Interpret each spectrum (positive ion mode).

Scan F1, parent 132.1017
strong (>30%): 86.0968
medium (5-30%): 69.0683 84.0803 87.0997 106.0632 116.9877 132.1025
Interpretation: Likely formula C6H13NO2 ([M+H]+, ion C6H14NO2+). (p = 0.94). It comes off at 16.3 min.
Peak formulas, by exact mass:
- 132.1025 = precursor
- 86.0968 = C5H12N+ loss of CH2O2
- 84.0803 = C5H10N+ loss of CH4O2
Candidates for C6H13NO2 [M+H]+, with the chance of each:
- Leucine, CC(C)CC(N)C(=O)O (0.31)
- Isoleucine, CCC(C)C(N)C(=O)O (0.05)
- something else (0.64)

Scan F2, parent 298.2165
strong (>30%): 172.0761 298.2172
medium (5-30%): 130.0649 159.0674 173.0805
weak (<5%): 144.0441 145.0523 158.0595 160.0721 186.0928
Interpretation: Likely formula C20H27NO ([M+H]+, ion C20H28NO+). (p = 0.98). It comes off at 15.9 min.
Peak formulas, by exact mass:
- 298.2172 = precursor
- 172.0761 = C11H10NO+
- 159.0674 = C10H9NO+•
- 158.0595 = C10H8NO+
- 144.0441 = C9H6NO+
- 130.0649 = C9H8N+
Candidates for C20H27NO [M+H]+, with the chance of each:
- 2-[(Z)-undec-4-enyl]-1H-quinolin-4-one, CCCCCCC=CCCCc1cc(=O)c2ccccc2[nH]1 (0.22)
- something else (0.78)

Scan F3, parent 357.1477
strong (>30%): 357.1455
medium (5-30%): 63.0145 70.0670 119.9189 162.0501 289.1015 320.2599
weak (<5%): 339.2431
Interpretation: Unknown. It comes off at 16.5 min.

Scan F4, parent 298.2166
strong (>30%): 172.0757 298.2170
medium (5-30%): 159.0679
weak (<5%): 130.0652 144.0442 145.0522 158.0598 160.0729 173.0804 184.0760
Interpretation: [M+H]+ of C20H27NO; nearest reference CCCCCCCCC=CCc1cc(=O)c2ccccc2[nH]1, or a close isomer. Chain, branch and double-bond positions are not determined. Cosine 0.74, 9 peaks. It comes off at 15.6 min.
Peak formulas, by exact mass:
- 298.2170 = precursor
- 184.0760 = C12H10NO+
- 172.0757 = C11H10NO+
- 159.0679 = C10H9NO+•
- 158.0598 = C10H8NO+
- 130.0652 = C9H8N+

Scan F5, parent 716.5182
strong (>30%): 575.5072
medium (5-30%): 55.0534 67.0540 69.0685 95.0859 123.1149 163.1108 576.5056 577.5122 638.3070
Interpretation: Level 3: PE 34:2 | C39H74NO8P | [M+H]+. Only the total of carbons and double bonds is known. It comes off at 16.3 min.
Peak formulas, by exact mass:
- 95.0859 = C7H11+
- 67.0540 = C5H7+
- 55.0534 = C4H7+

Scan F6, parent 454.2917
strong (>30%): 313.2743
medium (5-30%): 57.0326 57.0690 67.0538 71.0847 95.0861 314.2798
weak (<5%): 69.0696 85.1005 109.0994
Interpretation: [M+H]+ of LPE 16:0, C21H44NO7P (rule-based lipid annotation). Branching and the place of the chain on the backbone are not determined. It comes off at 16.3 min.
Peak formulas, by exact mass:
- 313.2743 = C19H37O3+
- 95.0861 = C7H11+
- 85.1005 = C6H13+
- 71.0847 = C5H11+
- 69.0696 = C5H9+
- 67.0538 = C5H7+
- 57.0690 = C4H9+
- 57.0326 = C3H5O+

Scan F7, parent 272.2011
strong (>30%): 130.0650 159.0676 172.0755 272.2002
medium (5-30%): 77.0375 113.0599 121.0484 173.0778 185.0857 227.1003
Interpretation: Likely formula C18H25NO ([M+H]+, ion C18H26NO+). (p = 0.93). It comes off at 15.9 min.
Peak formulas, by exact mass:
- 272.2002 = precursor
- 172.0755 = C11H10NO+
- 159.0676 = C10H9NO+•
- 130.0650 = C9H8N+
Candidates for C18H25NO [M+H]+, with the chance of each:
- 2-Nonylquinolin-4(1h)-One, CCCCCCCCCc1cc(=O)c2ccccc2[nH]1 (0.15)
- something else (0.85)

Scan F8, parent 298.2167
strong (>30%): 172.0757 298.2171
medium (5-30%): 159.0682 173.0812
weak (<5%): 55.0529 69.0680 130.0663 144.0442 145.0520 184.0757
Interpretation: Likely formula C20H27NO ([M+H]+, ion C20H28NO+). (p = 0.95). It comes off at 15.9 min.
Peak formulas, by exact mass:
- 298.2171 = precursor
- 184.0757 = C12H10NO+
- 172.0757 = C11H10NO+
- 159.0682 = C10H9NO+•
Candidates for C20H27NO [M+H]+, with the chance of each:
- 2-[(Z)-undec-4-enyl]-1H-quinolin-4-one, CCCCCCC=CCCCc1cc(=O)c2ccccc2[nH]1 (0.22)
- something else (0.78)

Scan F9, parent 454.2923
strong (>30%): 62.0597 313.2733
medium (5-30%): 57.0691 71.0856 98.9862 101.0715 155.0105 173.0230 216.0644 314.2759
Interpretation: Lipid: LPE 16:0 (C21H44NO7P, [M+H]+). It comes off at 16.7 min.
Peak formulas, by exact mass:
- 313.2733 = C19H37O3+
- 216.0644 = C5H15NO6P+
- 155.0105 = C3H8O5P+
- 71.0856 = C5H11+
- 62.0597 = C2H8NO+
- 57.0691 = C4H9+

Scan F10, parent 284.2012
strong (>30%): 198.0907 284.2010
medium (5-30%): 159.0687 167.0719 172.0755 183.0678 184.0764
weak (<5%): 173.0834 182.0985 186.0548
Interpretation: Formula C19H25NO ([M+H]+), rings plus double bonds: 8. No structure assigned. It comes off at 15.8 min.
Peak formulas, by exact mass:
- 284.2010 = precursor
- 198.0907 = C13H12NO+ loss of C6H14
- 184.0764 = C12H10NO+
- 173.0834 = C11H11NO+•
- 172.0755 = C11H10NO+
- 159.0687 = C10H9NO+•

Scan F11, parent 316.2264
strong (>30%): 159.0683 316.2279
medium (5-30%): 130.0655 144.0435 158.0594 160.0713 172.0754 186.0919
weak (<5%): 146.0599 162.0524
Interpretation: Likely formula C20H29NO2 ([M+H]+, ion C20H30NO2+). Class: Quinolines and derivatives. (p = 0.94). It comes off at 16.6 min.
Peak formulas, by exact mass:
- 316.2279 = precursor
- 186.0919 = C12H12NO+
- 172.0754 = C11H10NO+
- 159.0683 = C10H9NO+•
- 158.0594 = C10H8NO+
- 146.0599 = C9H8NO+
- 144.0435 = C9H6NO+
- 130.0655 = C9H8N+
Candidates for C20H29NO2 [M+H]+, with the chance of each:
- CCCCCCCCCCCc1cc(O)c2ccccc2[n+]1[O-] (in silico) (0.13)
- something else (0.87)

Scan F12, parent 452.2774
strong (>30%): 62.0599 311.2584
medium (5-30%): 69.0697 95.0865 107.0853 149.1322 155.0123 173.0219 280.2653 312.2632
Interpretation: lysophosphatidylethanolamine; LPE 16:1; C21H42NO7P; [M+H]+. The chain is known only by its carbons and double bonds. It comes off at 15.4 min.
Peak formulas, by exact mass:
- 311.2584 = C19H35O3+
- 173.0219 = C3H10O6P+
- 149.1322 = C11H17+
- 107.0853 = C8H11+
- 95.0865 = C7H11+
- 69.0697 = C5H9+
- 62.0599 = C2H8NO+

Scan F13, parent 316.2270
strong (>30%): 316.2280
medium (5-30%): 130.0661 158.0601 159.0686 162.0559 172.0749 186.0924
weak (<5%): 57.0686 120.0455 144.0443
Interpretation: Likely formula C20H29NO2 ([M+H]+, ion C20H30NO2+). (p = 0.94). It comes off at 16.7 min.
Peak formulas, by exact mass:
- 316.2280 = precursor
- 186.0924 = C12H12NO+
- 172.0749 = C11H10NO+
- 162.0559 = C9H8NO2+
- 159.0686 = C10H9NO+•
- 158.0601 = C10H8NO+
- 144.0443 = C9H6NO+
- 130.0661 = C9H8N+
- 120.0455 = C7H6NO+
Candidates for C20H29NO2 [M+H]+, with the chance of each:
- CCCCCCCCCCCc1cc(O)c2ccccc2[n+]1[O-] (in silico) (0.13)
- something else (0.87)

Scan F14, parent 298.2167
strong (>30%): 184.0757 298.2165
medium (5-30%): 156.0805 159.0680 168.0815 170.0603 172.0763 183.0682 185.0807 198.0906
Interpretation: Ion C20H28NO+; neutral C20H27NO, RDBE 8; structure open. It comes off at 16.7 min.
Peak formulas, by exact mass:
- 298.2165 = precursor
- 198.0906 = C13H12NO+
- 184.0757 = C12H10NO+
- 172.0763 = C11H10NO+
- 170.0603 = C11H8NO+
- 168.0815 = C12H10N+
- 159.0680 = C10H9NO+•
- 156.0805 = C11H10N+

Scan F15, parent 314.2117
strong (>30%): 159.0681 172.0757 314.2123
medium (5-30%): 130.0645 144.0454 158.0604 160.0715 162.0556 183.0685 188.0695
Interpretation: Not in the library, but it fragments like a known compound (CCCCCC=CCc1c(C)c(O)c2ccccc2[n+]1[O-]) offset by +28.0313 = +C2H4. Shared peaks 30, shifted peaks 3. Likely C20H27NO2, observed as [M+H]+. The scaffold is a hypothesis. It comes off at 15.6 min.
Peak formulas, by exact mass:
- 314.2123 = precursor
- 183.0685 = C12H9NO+•
- 172.0757 = C11H10NO+
- 162.0556 = C9H8NO2+
- 159.0681 = C10H9NO+•
- 158.0604 = C10H8NO+
- 144.0454 = C9H6NO+
- 130.0645 = C9H8N+

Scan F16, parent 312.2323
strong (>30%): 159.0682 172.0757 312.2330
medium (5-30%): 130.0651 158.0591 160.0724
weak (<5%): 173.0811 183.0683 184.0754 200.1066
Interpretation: Likely formula C21H29NO ([M+H]+, ion C21H30NO+). (p = 0.93). It comes off at 16.5 min.
Peak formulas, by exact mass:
- 312.2330 = precursor
- 200.1066 = C13H14NO+
- 184.0754 = C12H10NO+
- 172.0757 = C11H10NO+
- 159.0682 = C10H9NO+•
- 130.0651 = C9H8N+
Candidates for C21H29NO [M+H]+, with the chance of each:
- 2-(3'-(2'-hexylcyclopropyl)propyl)-4-hydroxyquinoline, CCCCCCC1CC1CCCc1cc(=O)c2ccccc2[nH]1 (0.08)
- CCCCCCCCCC=CCc1cc(=O)c2ccccc2[nH]1 (in silico) (0.07)
- something else (0.85)

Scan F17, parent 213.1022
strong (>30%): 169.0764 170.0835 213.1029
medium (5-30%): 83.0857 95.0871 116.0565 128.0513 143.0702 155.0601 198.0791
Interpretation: Level 3: C13H12N2O | [M+H]+ | Harmine or isomer | COc1ccc2c(c1)[nH]c1c(C)nccc12. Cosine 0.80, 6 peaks. It comes off at 16.3 min.
Peak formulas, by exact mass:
- 213.1029 = precursor
- 198.0791 = C12H10N2O+•
- 170.0835 = C11H10N2+•
- 169.0764 = C11H9N2+ loss of C2H4O
- 155.0601 = C10H7N2+ loss of C3H6O

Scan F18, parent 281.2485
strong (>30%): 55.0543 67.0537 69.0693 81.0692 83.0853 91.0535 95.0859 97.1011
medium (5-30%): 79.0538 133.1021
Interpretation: The ion is C18H33O2+. (p = 1.00). It comes off at 16.5 min.
Peak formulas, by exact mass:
- 133.1021 = C10H13+
- 97.1011 = C7H13+
- 95.0859 = C7H11+
- 91.0535 = C7H7+
- 83.0853 = C6H11+
- 81.0692 = C6H9+
- 79.0538 = C6H7+
- 69.0693 = C5H9+
- 67.0537 = C5H7+
- 55.0543 = C4H7+

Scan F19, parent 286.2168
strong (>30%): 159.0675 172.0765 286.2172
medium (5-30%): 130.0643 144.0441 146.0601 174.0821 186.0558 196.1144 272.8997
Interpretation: Likely formula C19H27NO ([M+H]+, ion C19H28NO+). (p = 0.93). It comes off at 15.5 min.
Peak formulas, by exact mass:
- 286.2172 = precursor
- 172.0765 = C11H10NO+
- 159.0675 = C10H9NO+•
- 146.0601 = C9H8NO+
- 144.0441 = C9H6NO+
- 130.0643 = C9H8N+
Candidates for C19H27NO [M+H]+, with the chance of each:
- 2-Decyl-1H-quinolin-4-one, CCCCCCCCCCc1cc(=O)c2ccccc2[nH]1 (0.48)
- something else (0.52)

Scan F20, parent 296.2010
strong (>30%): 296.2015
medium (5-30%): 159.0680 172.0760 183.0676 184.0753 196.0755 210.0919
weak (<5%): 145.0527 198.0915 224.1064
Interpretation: Precursor ion composition C20H26NO+; no structure assigned. It comes off at 15.8 min.
Peak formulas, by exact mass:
- 296.2015 = precursor
- 224.1064 = C15H14NO+ loss of C5H12
- 210.0919 = C14H12NO+ loss of C6H14
- 198.0915 = C13H12NO+ loss of C7H14
- 196.0755 = C13H10NO+
- 184.0753 = C12H10NO+
- 183.0676 = C12H9NO+•
- 172.0760 = C11H10NO+
- 159.0680 = C10H9NO+•
- 145.0527 = C9H7NO+•

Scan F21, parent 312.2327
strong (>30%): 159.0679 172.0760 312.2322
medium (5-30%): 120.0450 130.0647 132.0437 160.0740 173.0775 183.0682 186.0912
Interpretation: Likely formula C21H29NO ([M+H]+, ion C21H30NO+). Class: Quinolines and derivatives. (p = 0.91). It comes off at 16.4 min.
Peak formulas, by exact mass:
- 312.2322 = precursor
- 186.0912 = C12H12NO+
- 172.0760 = C11H10NO+
- 159.0679 = C10H9NO+•
- 132.0437 = C8H6NO+
- 130.0647 = C9H8N+
- 120.0450 = C7H6NO+
Candidates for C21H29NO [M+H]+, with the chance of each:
- 2-(3'-(2'-hexylcyclopropyl)propyl)-4-hydroxyquinoline, CCCCCCC1CC1CCCc1cc(=O)c2ccccc2[nH]1 (0.08)
- CCCCCCCCCC=CCc1cc(=O)c2ccccc2[nH]1 (in silico) (0.07)
- something else (0.85)

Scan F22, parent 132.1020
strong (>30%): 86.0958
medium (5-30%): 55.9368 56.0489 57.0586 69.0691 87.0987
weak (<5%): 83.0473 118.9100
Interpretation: Likely formula C6H13NO2 ([M+H]+, ion C6H14NO2+). Class: Carboxylic acids and derivatives. (p = 0.94). It comes off at 15.7 min.
Peak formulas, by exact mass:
- 86.0958 = C5H12N+ loss of CH2O2
- 69.0691 = C5H9+ loss of CH5NO2
- 56.0489 = C3H6N+ loss of C3H8O2
Candidates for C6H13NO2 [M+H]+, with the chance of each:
- Isoleucine, CCC(C)C(N)C(=O)O (0.30)
- Leucine, CC(C)CC(N)C(=O)O (0.06)
- something else (0.64)

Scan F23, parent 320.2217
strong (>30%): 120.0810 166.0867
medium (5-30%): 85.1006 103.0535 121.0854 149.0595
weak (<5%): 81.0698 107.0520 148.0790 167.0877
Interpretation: [M+H]+, C19H29NO3, CCCCCCCCCC(=O)NC(Cc1ccccc1)C(=O)O, Phe-C10:0 [level 2]. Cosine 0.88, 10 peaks. It comes off at 15.4 min.
Peak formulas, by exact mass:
- 166.0867 = C9H12NO2+ (*NC(Cc1ccccc1)C(=O)O)
- 149.0595 = C9H9O2+ (*C(Cc1ccccc1)C(=O)O)
- 120.0810 = C8H10N+ phenylalanine immonium
- 103.0535 = C8H7+
- 85.1006 = C6H13+
- 81.0698 = C6H9+

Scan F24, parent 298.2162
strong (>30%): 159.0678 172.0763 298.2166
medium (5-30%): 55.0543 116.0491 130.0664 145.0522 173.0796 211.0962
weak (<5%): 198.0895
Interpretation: Likely formula C20H27NO ([M+H]+, ion C20H28NO+). (p = 0.95). It comes off at 15.8 min.
Peak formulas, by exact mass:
- 298.2166 = precursor
- 172.0763 = C11H10NO+
- 159.0678 = C10H9NO+•
- 145.0522 = C9H7NO+•
- 116.0491 = C8H6N+
- 55.0543 = C4H7+
Candidates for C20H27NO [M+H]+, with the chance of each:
- 2-[(Z)-undec-4-enyl]-1H-quinolin-4-one, CCCCCCC=CCCCc1cc(=O)c2ccccc2[nH]1 (0.22)
- something else (0.78)

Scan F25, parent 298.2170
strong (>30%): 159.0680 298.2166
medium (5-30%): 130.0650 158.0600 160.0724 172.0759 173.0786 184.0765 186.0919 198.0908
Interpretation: Likely formula C20H27NO ([M+H]+, ion C20H28NO+). Class: Quinolines and derivatives. (p = 0.96). It comes off at 16.3 min.
Peak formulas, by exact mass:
- 298.2166 = precursor
- 198.0908 = C13H12NO+
- 186.0919 = C12H12NO+
- 184.0765 = C12H10NO+
- 172.0759 = C11H10NO+
- 159.0680 = C10H9NO+•
- 158.0600 = C10H8NO+
- 130.0650 = C9H8N+
Candidates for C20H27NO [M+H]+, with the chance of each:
- CCCCCCCCC=CCc1cc(=O)c2ccccc2[nH]1 (0.30)
- 1-ethyl-2-[(E)-non-1-enyl]quinolin-4-one, CCCCCCCC=Cc1cc(=O)c2ccccc2n1CC (0.03)
- something else (0.67)

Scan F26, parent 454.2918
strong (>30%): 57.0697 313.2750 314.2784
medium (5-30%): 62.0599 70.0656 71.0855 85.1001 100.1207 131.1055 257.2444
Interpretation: lysophosphatidylethanolamine; LPE 16:0; C21H44NO7P; [M+H]+. It comes off at 16.3 min.
Peak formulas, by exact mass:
- 313.2750 = C19H37O3+
- 71.0855 = C5H11+
- 70.0656 = C4H8N+
- 62.0599 = C2H8NO+
- 57.0697 = C4H9+

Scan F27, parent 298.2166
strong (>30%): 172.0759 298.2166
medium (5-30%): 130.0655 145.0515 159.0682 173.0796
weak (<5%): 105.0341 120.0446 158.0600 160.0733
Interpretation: Likely formula C20H27NO ([M+H]+, ion C20H28NO+). (p = 0.97). It comes off at 15.9 min.
Peak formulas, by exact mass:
- 298.2166 = precursor
- 172.0759 = C11H10NO+
- 159.0682 = C10H9NO+•
- 158.0600 = C10H8NO+
- 130.0655 = C9H8N+
- 120.0446 = C7H6NO+
- 105.0341 = C7H5O+
Candidates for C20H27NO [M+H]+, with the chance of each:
- 2-[(Z)-undec-4-enyl]-1H-quinolin-4-one, CCCCCCC=CCCCc1cc(=O)c2ccccc2[nH]1 (0.22)
- something else (0.78)

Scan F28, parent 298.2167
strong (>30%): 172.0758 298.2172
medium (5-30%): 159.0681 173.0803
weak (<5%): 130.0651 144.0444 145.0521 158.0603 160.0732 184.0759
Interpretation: The ion is C20H28NO+. Class: Quinolines and derivatives. (p = 1.00). It comes off at 15.6 min.
Peak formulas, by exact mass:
- 298.2172 = precursor
- 184.0759 = C12H10NO+
- 172.0758 = C11H10NO+
- 159.0681 = C10H9NO+•
- 158.0603 = C10H8NO+
- 130.0651 = C9H8N+

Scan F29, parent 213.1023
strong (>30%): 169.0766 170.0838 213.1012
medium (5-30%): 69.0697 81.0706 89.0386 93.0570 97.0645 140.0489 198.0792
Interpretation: Level 3: C13H12N2O | [M+H]+ | Harmine or isomer | COc1ccc2c(c1)[nH]c1c(C)nccc12. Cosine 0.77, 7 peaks. It comes off at 15.9 min.
Peak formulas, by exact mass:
- 213.1012 = precursor
- 198.0792 = C12H10N2O+•
- 170.0838 = C11H10N2+•
- 169.0766 = C11H9N2+ loss of C2H4O

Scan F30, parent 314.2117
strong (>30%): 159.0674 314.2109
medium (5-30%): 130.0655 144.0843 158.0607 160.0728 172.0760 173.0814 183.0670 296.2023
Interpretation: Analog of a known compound (CCCCCC=CCc1c(C)c(O)c2ccccc2[n+]1[O-]); mass difference +28.0313, +C2H4. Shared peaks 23, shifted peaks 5. Likely C20H27NO2, observed as [M+H]+. The scaffold is a hypothesis. It comes off at 15.6 min.
Peak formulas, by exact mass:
- 314.2109 = precursor
- 296.2023 = C20H26NO+ loss of H2O
- 183.0670 = C12H9NO+•
- 172.0760 = C11H10NO+
- 159.0674 = C10H9NO+•
- 158.0607 = C10H8NO+
- 130.0655 = C9H8N+

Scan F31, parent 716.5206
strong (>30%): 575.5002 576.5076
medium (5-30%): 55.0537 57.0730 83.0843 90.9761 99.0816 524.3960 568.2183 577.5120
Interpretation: Level 3: PE 34:2 | C39H74NO8P | [M+H]+. It comes off at 16.4 min.
Peak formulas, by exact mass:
- 55.0537 = C4H7+

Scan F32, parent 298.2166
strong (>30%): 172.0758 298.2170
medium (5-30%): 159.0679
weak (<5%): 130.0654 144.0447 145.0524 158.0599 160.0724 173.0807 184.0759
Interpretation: [M+H]+ of C20H27NO; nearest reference CCCCCCCCC=CCc1cc(=O)c2ccccc2[nH]1, or a close isomer. Chain isomers are possible. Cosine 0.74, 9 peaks. It comes off at 15.6 min.
Peak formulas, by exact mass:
- 298.2170 = precursor
- 184.0759 = C12H10NO+
- 172.0758 = C11H10NO+
- 159.0679 = C10H9NO+•
- 158.0599 = C10H8NO+
- 130.0654 = C9H8N+

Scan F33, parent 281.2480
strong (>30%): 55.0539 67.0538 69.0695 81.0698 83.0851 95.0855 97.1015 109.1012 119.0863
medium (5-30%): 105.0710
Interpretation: The ion is C18H33O2+. Class: Fatty Acyls. (p = 1.00). It comes off at 16.4 min.
Peak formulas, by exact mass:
- 119.0863 = C9H11+
- 109.1012 = C8H13+
- 97.1015 = C7H13+
- 95.0855 = C7H11+
- 83.0851 = C6H11+
- 81.0698 = C6H9+
- 69.0695 = C5H9+
- 67.0538 = C5H7+
- 55.0539 = C4H7+

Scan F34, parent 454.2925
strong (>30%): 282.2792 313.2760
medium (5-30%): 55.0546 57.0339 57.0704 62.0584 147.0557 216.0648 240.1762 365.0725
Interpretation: lysophosphatidylethanolamine; LPE 16:0; C21H44NO7P; [M+H]+. Branching and the place of the chain on the backbone are not determined. It comes off at 16.7 min.
Peak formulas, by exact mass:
- 282.2792 = C18H36NO+
- 57.0704 = C4H9+
- 57.0339 = C3H5O+
- 55.0546 = C4H7+

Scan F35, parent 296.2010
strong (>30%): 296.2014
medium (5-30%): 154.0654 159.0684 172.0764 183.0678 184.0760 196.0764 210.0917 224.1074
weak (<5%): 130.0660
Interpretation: Formula only (level 4): ion C20H26NO+; adduct uncertain. It comes off at 15.8 min.
Peak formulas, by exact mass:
- 296.2014 = precursor
- 224.1074 = C15H14NO+ loss of C5H12
- 210.0917 = C14H12NO+ loss of C6H14
- 196.0764 = C13H10NO+
- 184.0760 = C12H10NO+
- 183.0678 = C12H9NO+•
- 172.0764 = C11H10NO+
- 159.0684 = C10H9NO+•
- 154.0654 = C11H8N+
- 130.0660 = C9H8N+

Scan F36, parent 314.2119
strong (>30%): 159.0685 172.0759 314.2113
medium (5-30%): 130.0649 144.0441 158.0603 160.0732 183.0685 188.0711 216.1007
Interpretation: Likely formula C20H27NO2 ([M+H]+, ion C20H28NO2+). (p = 0.90). It comes off at 15.6 min.
Peak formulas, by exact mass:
- 314.2113 = precursor
- 188.0711 = C11H10NO2+
- 183.0685 = C12H9NO+•
- 172.0759 = C11H10NO+
- 159.0685 = C10H9NO+•
- 158.0603 = C10H8NO+
- 144.0441 = C9H6NO+
- 130.0649 = C9H8N+
Candidates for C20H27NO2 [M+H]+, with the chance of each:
- 2-((Z)-undec-4'-enyl)-4-hydroxyquinoline N-oxide, CCCCCCC=CCCCc1cc(O)c2ccccc2[n+]1[O-] (0.30)
- something else (0.70)

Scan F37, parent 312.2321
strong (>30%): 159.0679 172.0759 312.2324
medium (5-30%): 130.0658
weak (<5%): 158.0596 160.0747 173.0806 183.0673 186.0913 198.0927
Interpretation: Likely formula C21H29NO ([M+H]+, ion C21H30NO+). Class: Quinolines and derivatives. (p = 0.94). It comes off at 16.5 min.
Peak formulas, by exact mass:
- 312.2324 = precursor
- 186.0913 = C12H12NO+
- 172.0759 = C11H10NO+
- 159.0679 = C10H9NO+•
- 158.0596 = C10H8NO+
- 130.0658 = C9H8N+
Candidates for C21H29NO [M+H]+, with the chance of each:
- 2-(3'-(2'-hexylcyclopropyl)propyl)-4-hydroxyquinoline, CCCCCCC1CC1CCCc1cc(=O)c2ccccc2[nH]1 (0.08)
- CCCCCCCCCC=CCc1cc(=O)c2ccccc2[nH]1 (in silico) (0.07)
- something else (0.85)

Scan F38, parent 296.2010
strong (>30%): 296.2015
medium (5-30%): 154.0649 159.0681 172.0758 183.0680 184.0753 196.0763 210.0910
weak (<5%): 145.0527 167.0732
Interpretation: The ion is best explained as C20H26NO+. It comes off at 15.8 min.
Peak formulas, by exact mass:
- 296.2015 = precursor
- 210.0910 = C14H12NO+ loss of C6H14
- 196.0763 = C13H10NO+
- 184.0753 = C12H10NO+
- 183.0680 = C12H9NO+•
- 172.0758 = C11H10NO+
- 167.0732 = C12H9N+•
- 159.0681 = C10H9NO+•
- 154.0649 = C11H8N+
- 145.0527 = C9H7NO+•

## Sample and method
Organism or sample type: Pseudomonas aeruginosa
Acquired on: timsTOF Pro
Preparation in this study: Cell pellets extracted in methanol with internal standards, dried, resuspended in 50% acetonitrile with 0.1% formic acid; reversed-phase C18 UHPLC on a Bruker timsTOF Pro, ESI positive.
Strain: isolate Psae1439
Method: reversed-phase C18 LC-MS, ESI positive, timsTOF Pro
Extract: methanol
Medium: LB medium
Time: grown to OD600 about 2
Material: bacterial cell pellet
Title: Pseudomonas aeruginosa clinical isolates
